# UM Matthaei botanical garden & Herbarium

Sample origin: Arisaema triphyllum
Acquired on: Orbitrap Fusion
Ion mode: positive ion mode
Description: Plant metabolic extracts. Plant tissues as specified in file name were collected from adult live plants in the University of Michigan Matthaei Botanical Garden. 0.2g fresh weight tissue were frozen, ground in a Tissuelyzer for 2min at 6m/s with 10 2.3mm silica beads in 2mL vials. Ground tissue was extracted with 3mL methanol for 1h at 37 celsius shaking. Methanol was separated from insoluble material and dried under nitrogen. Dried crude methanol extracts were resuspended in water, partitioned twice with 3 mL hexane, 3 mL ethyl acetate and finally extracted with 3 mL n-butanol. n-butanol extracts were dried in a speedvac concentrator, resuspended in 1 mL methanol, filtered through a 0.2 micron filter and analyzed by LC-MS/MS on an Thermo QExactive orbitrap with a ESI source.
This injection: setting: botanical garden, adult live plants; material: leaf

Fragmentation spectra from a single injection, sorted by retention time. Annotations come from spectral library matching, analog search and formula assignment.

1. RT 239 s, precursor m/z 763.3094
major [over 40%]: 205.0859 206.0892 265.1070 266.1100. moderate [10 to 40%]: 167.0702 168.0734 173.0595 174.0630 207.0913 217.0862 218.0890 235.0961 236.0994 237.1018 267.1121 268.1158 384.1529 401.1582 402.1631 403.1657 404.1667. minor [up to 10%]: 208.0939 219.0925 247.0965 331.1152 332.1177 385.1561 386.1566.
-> Unassigned.

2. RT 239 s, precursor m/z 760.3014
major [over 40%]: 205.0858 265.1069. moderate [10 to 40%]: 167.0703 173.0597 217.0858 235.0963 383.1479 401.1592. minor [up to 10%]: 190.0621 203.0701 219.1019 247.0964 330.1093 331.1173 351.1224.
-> [M+NH4]+, C34H46O18, COc1cc(C2OCC3C(c4cc(OC)c(OC5OC(CO)C(O)C(O)C5O)c(OC)c4)OCC23)cc(OC)c1OC1OC(CO)C(O)C(O)C1O, Eleutheroside E [level 2] Stereochemistry is not determined.
Peak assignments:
- 167.0703 C9H11O3+
- 173.0597 C11H9O2+
- 203.0701 C12H11O3+
- 205.0858 C12H13O3+
- 217.0858 C13H13O3+
- 219.1019 C13H15O3+
- 235.0963 C13H15O4+
- 247.0964 C14H15O4+
- 265.1069 C14H17O5+
- 331.1173 C18H19O6+
- 351.1224 C21H19O5+
- 383.1479 C22H23O6+
- 401.1592 C22H25O7+

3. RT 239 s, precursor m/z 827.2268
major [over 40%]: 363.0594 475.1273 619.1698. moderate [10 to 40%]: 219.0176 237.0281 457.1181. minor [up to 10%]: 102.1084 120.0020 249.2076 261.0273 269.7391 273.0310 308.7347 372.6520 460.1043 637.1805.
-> No annotation.

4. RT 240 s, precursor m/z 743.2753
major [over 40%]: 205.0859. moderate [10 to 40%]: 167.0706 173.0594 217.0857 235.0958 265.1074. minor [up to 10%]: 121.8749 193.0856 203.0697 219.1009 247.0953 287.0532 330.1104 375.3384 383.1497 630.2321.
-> Eleutheroside E, COc1cc(C2OCC3C(c4cc(OC)c(OC5OC(CO)C(O)C(O)C5O)c(OC)c4)OCC23)cc(OC)c1OC1OC(CO)C(O)C(O)C1O or a close isomer (C34H46O18, [M+H]+). Likely class: Lignan glycosides. (p = 0.99).
Peak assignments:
- 167.0706 C9H11O3+
- 173.0594 C11H9O2+
- 193.0856 C11H13O3+
- 203.0697 C12H11O3+
- 205.0859 C12H13O3+
- 217.0857 C13H13O3+
- 219.1009 C13H15O3+
- 235.0958 C13H15O4+
- 265.1074 C14H17O5+
- 383.1497 C22H23O6+
Possible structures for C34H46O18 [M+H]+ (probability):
- Eleutheroside E, COc1cc(C2OCC3C(c4cc(OC)c(OC5OC(CO)C(O)C(O)C5O)c(OC)c4)OCC23)cc(OC)c1OC1OC(CO)C(O)C(O)C1O (0.47)
- COc1cc(C2OCC3C(c4cc(OC)c(OC5OC(CO)C(O)C(O)C5O)c(OC)c4)OCC23)cc(CO)c1OC1OC(CO)C(O)C(O)C1O (0.05)
- COC1=C(C2OC(CO)C(O)C(O)C2O)C(OC)C(=O)C(C2OCC3C(c4cc(OC)c(OC5OC(CO)C(O)C(O)C5O)c(OC)c4)OCC23)=C1 (0.03)
- other (0.45)

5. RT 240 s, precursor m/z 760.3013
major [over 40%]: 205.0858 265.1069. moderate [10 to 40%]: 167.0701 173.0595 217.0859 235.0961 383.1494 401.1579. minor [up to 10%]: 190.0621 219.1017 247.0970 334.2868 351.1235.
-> Level 2: Eleutheroside E | C34H46O18 | [M+NH4]+ | COc1cc(C2OCC3C(c4cc(OC)c(OC5OC(CO)C(O)C(O)C5O)c(OC)c4)OCC23)cc(OC)c1OC1OC(CO)C(O)C(O)C1O Isomers are not excluded. Compound class: Lignans, neolignans and related compounds > Lignan glycosides.
Peak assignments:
- 167.0701 C9H11O3+
- 173.0595 C11H9O2+
- 205.0858 C12H13O3+
- 217.0859 C13H13O3+
- 219.1017 C13H15O3+
- 235.0961 C13H15O4+
- 247.0970 C14H15O4+
- 265.1069 C14H17O5+
- 383.1494 C22H23O6+
- 401.1579 C22H25O7+

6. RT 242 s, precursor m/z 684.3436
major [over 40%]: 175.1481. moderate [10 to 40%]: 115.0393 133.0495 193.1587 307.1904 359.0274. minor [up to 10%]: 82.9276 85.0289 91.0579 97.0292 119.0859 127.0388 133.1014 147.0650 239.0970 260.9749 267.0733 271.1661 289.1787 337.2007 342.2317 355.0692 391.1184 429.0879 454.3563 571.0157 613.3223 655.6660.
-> Likely formula C30H50O16 ([M+NH4]+, ion C30H54NO16+). Likely class: Fatty Acyls. (p = 0.92).
Peak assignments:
- 85.0289 C4H5O2+
- 97.0292 C5H5O2+
- 115.0393 C5H7O3+
- 119.0859 C9H11+
- 127.0388 C6H7O3+
- 133.0495 C5H9O4+
- 133.1014 C10H13+
- 147.0650 C6H11O4+
- 175.1481 C13H19+
- 193.1587 C13H21O+
- 289.1787 C18H25O3+
- 307.1904 C18H27O4+
- 337.2007 C19H29O5+
- 429.0879 C14H21O15+

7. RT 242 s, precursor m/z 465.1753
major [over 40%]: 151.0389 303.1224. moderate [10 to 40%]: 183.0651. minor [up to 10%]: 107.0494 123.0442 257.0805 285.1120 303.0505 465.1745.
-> Tentative composition C23H29O10+. (p = 0.85).
Peak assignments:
- 107.0494 C7H7O+
- 151.0389 C8H7O3+
- 183.0651 C9H11O4+
- 257.0805 C15H13O4+
- 285.1120 C17H17O4+
- 303.0505 C15H11O7+
- 303.1224 C17H19O5+
- 465.1745 precursor

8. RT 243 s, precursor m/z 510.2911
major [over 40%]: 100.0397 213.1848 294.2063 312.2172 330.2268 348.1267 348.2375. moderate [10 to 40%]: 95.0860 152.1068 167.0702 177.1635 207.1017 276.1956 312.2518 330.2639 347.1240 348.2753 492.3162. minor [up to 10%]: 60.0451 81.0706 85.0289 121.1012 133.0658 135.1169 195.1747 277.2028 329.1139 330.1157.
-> Ion formula C23H44NO11+; adduct and structure open. Likely class: Fatty Acyls. (p = 0.99).
Peak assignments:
- 60.0451 C2H6NO+
- 81.0706 C6H9+
- 85.0289 C4H5O2+
- 95.0860 C7H11+
- 100.0397 C4H6NO2+
- 121.1012 C9H13+
- 133.0658 C9H9O+
- 135.1169 C10H15+
- 152.1068 C9H14NO+
- 167.0702 C9H11O3+
- 177.1635 C13H21+
- 195.1747 C13H23O+
- 207.1017 C12H15O3+
- 213.1848 C13H25O2+
- 276.1956 C17H26NO2+
- 312.2172 C17H30NO4+
- 330.2268 C17H32NO5+
- 330.2639 C18H36NO4+
- 348.2375 C17H34NO6+
- 348.2753 C18H38NO5+

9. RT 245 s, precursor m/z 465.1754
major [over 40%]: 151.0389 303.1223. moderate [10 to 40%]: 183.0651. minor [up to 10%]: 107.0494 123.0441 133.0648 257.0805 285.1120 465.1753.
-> Tentative composition C23H29O10+. (p = 0.85).
Peak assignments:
- 107.0494 C7H7O+
- 133.0648 C9H9O+
- 151.0389 C8H7O3+
- 183.0651 C9H11O4+
- 257.0805 C15H13O4+
- 285.1120 C17H17O4+
- 303.1223 C17H19O5+
- 465.1753 precursor

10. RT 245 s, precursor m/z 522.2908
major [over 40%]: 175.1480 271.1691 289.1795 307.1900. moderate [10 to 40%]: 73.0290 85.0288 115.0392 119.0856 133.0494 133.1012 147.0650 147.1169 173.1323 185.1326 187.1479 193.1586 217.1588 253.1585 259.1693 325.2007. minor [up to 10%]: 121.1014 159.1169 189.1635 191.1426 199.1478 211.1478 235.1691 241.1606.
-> Likely formula C24H40O11 ([M+NH4]+, ion C24H44NO11+). (p = 0.98).
Peak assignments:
- 73.0290 C3H5O2+
- 85.0288 C4H5O2+
- 115.0392 C5H7O3+
- 119.0856 C9H11+
- 121.1014 C9H13+
- 133.0494 C5H9O4+
- 133.1012 C10H13+
- 147.0650 C6H11O4+
- 147.1169 C11H15+
- 159.1169 C12H15+
- 173.1323 C13H17+
- 175.1480 C13H19+
- 185.1326 C14H17+
- 187.1479 C14H19+
- 189.1635 C14H21+
- 191.1426 C13H19O+
- 193.1586 C13H21O+
- 199.1478 C15H19+
- 211.1478 C16H19+
- 217.1588 C15H21O+
- 235.1691 C15H23O2+
- 253.1585 C18H21O+
- 259.1693 C17H23O2+
- 271.1691 C18H23O2+
- 325.2007 C18H29O5+

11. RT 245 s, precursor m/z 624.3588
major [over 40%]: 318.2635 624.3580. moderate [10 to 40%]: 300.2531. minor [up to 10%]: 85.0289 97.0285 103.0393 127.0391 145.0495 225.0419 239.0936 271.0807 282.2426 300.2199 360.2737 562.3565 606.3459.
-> Likely formula C29H53NO13 ([M+H]+, ion C29H54NO13+). Likely class: Saccharolipids. (p = 0.81).
Peak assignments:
- 85.0289 C4H5O2+
- 103.0393 C4H7O3+
- 127.0391 C6H7O3+
- 145.0495 C6H9O4+
- 282.2426 C17H32NO2+
- 300.2531 C17H34NO3+
- 318.2635 C17H36NO4+
- 360.2737 C19H38NO5+
- 562.3565 C28H52NO10+
- 606.3459 C29H52NO12+
- 624.3580 precursor

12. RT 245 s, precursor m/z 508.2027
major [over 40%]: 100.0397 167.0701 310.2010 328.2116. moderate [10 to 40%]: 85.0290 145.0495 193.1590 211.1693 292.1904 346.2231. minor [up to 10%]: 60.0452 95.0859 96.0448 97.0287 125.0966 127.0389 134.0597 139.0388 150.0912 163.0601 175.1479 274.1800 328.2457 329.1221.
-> Tentative composition C21H34NO13+. (p = 0.83).
Peak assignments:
- 85.0290 C4H5O2+
- 97.0287 C5H5O2+
- 127.0389 C6H7O3+
- 139.0388 C7H7O3+
- 145.0495 C6H9O4+
- 150.0912 C9H12NO+
- 167.0701 C9H11O3+
- 175.1479 C13H19+
- 193.1590 C13H21O+
- 211.1693 C13H23O2+
- 274.1800 C17H24NO2+
- 292.1904 C17H26NO3+
- 310.2010 C17H28NO4+
- 328.2116 C17H30NO5+
- 329.1221 C15H21O8+
- 346.2231 C17H32NO6+
